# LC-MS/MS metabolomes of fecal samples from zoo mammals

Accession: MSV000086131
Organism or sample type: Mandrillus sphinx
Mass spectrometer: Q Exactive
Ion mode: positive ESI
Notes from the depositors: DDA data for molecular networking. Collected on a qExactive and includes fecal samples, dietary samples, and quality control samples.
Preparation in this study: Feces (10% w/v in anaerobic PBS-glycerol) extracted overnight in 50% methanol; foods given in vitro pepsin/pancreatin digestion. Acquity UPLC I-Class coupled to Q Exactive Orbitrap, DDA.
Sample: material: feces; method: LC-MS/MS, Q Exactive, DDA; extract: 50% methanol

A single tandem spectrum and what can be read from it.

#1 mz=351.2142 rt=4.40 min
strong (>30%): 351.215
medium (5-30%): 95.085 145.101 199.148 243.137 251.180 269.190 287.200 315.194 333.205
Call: Best ion formula, uncertain: C20H31O5+.
Peak formulas, by exact mass: 95.085 C7H11+; 145.101 C11H13+; 199.148 C15H19+; 251.180 C19H23+; 269.190 C19H25O+ (CH6O4 lost); 287.200 C19H27O2+ (CH2O2 + H2O lost); 315.194 C20H27O3+ (2 H2O lost); 333.205 C20H29O4+ (H2O lost); 351.215 C20H31O5+ precursor
